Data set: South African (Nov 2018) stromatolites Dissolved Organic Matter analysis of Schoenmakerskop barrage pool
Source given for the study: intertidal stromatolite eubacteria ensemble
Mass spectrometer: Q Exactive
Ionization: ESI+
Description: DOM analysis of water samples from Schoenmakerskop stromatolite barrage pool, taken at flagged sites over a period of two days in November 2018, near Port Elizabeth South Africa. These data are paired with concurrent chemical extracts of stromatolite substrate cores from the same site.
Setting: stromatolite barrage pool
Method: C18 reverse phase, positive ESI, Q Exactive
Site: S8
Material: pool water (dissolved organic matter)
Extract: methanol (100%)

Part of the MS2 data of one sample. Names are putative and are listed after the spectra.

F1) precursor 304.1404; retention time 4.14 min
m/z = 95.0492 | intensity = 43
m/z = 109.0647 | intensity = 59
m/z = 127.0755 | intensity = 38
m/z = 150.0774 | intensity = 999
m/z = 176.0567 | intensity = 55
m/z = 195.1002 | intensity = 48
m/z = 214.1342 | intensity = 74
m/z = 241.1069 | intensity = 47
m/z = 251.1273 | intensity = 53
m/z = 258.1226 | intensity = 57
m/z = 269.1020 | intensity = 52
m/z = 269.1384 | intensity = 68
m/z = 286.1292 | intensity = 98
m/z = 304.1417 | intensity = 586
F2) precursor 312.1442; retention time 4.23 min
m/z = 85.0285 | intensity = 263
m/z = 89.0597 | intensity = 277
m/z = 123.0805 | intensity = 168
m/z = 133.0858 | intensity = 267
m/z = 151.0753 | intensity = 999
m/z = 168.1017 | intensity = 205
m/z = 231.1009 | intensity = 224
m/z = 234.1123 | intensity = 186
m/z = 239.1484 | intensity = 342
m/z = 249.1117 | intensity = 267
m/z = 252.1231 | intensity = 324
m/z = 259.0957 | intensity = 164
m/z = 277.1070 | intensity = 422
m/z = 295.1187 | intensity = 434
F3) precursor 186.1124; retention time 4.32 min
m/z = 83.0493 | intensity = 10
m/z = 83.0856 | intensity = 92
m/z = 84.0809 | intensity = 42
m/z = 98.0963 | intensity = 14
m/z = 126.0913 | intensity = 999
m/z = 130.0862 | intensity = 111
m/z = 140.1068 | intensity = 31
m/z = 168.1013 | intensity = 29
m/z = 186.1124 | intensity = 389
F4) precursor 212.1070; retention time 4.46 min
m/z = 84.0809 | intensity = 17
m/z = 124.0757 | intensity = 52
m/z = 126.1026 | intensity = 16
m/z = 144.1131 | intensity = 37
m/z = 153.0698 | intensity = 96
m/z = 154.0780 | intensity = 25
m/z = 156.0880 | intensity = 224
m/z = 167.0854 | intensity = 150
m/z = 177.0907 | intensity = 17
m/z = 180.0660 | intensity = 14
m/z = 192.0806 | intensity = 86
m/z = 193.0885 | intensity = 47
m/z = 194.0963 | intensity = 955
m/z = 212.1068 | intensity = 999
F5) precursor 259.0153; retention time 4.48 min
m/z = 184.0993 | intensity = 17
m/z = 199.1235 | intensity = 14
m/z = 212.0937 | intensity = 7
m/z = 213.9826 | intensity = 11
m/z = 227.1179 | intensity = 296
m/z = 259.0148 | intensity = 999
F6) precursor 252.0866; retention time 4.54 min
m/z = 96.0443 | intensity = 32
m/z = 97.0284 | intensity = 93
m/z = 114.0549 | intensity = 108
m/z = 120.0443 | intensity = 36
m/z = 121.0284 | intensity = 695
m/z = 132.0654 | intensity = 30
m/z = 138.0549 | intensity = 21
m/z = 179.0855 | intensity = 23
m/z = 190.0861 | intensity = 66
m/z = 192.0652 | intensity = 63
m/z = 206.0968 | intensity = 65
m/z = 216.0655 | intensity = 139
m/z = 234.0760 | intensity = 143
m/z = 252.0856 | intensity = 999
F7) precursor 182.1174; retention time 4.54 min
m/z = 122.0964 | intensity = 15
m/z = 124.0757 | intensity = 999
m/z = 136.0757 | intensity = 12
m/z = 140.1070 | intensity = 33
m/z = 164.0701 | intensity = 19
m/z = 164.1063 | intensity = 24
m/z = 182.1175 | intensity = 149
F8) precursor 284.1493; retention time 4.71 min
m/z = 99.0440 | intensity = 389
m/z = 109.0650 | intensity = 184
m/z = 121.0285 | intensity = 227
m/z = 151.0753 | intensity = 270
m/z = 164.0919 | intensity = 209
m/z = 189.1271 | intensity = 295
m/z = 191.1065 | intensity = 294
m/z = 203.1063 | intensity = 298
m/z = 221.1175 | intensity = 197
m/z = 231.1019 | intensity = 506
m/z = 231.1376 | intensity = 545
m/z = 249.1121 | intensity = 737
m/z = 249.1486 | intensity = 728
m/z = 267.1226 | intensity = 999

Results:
F1 (304.1404): Best formula C14H17N5O3 as [M+H]+; not identified further.
Peaks: 304.1417 = precursor | 286.1292 = C14H16N5O2+ (H2O lost) | 214.1342 = C13H16N3+ (CH2N2O3 lost) | 176.0567 = C7H6N5O+ (C7H12O2 lost) | 150.0774 = C6H8N5+ (C8H10O3 lost) | 109.0647 = C7H9O+ (C7H9N5O2 lost) | 95.0492 = C6H7O+
F2 (312.1442): Ion formula C15H22NO6+; adduct and structure open.
Peaks: 277.1070 = C15H17O5+ (H2O + NH3 lost) | 259.0957 = C15H15O4+ (2 H2O + NH3 lost) | 252.1231 = C13H18NO4+ (C2H4O2 lost) | 249.1117 = C14H17O4+ (CH5NO2 lost) | 234.1123 = C13H16NO3+ (C2H6O3 lost) | 231.1009 = C14H15O3+ (CH7NO3 lost) | 168.1017 = C9H14NO2+ (C6H8O4 lost) | 151.0753 = C9H11O2+ (C6H11NO4 lost) | 89.0597 = C4H9O2+ | 85.0285 = C4H5O2+
F3 (186.1124): Ion formula C9H16NO3+; adduct and structure open.
Peaks: 186.1124 = precursor | 130.0862 = C6H12NO2+ (C3H4O lost) | 126.0913 = C7H12NO+ (C2H4O2 lost) | 84.0809 = C5H10N+ (C4H6O3 lost) | 83.0856 = C6H11+ (C3H5NO3 lost)
F4 (212.1070): C14H14NO+; most likely C14H13NO as [M+H]+. No structure assigned.
Possible structures for C14H13NO [M+H]+ (probability): 2-amino-1-(4-phenylphenyl)ethanone, NCC(=O)c1ccc(-c2ccccc2)cc1 23% | something else 77%
Peaks: 212.1068 = precursor | 194.0963 = C14H12N+ (H2O lost) | 167.0854 = C13H11+ (CH3NO lost) | 153.0698 = C12H9+ (C2H5NO lost) | 124.0757 = C7H10NO+ (C7H4 lost)
F5 (259.0153): Not annotated.
F6 (252.0866): C12H14NO5+; most likely C12H13NO5 as [M+H]+. No structure assigned.
Possible structures for C12H13NO5 [M+H]+ (probability): O=C(O)CC(O)C1COC(c2ccccc2O)=N1 (in silico) 11% | something else 89%
Peaks: 252.0856 = precursor | 234.0760 = C12H12NO4+ (H2O lost) | 216.0655 = C12H10NO3+ (2 H2O lost) | 192.0652 = C10H10NO3+ (C2H4O2 lost) | 190.0861 = C11H12NO2+ (CH2O3 lost) | 132.0654 = C5H10NO3+ (C7H4O2 lost) | 121.0284 = C7H5O2+ (C5H9NO3 lost) | 120.0443 = C7H6NO+ (C5H8O4 lost) | 114.0549 = C5H8NO2+ (C7H6O3 lost) | 97.0284 = C5H5O2+ (C7H9NO3 lost) | 96.0443 = C5H6NO+ (C7H8O4 lost)
F7 (182.1174): C10H16NO2+; most likely C10H15NO2 as [M+H]+. No structure assigned.
Peaks: 182.1175 = precursor | 124.0757 = C7H10NO+ (C3H6O lost)
F8 (284.1493): Ion formula C14H22NO5+; adduct and structure open.
Peaks: 267.1226 = C14H19O5+ (NH3 lost) | 249.1121 = C14H17O4+ (H2O + NH3 lost) | 231.1019 = C14H15O3+ (2 H2O + NH3 lost) | 221.1175 = C13H17O3+ (CH5NO2 lost) | 203.1063 = C13H15O2+ (CH7NO3 lost) | 191.1065 = C12H15O2+ (C2H7NO3 lost) | 189.1271 = C13H17O+ (CH5NO4 lost) | 164.0919 = C6H14NO4+ (C8H8O lost) | 151.0753 = C9H11O2+ (C5H11NO3 lost) | 121.0285 = C7H5O2+ (C7H17NO3 lost) | 109.0650 = C7H9O+ (C7H13NO4 lost) | 99.0440 = C5H7O2+ (C9H15NO3 lost)
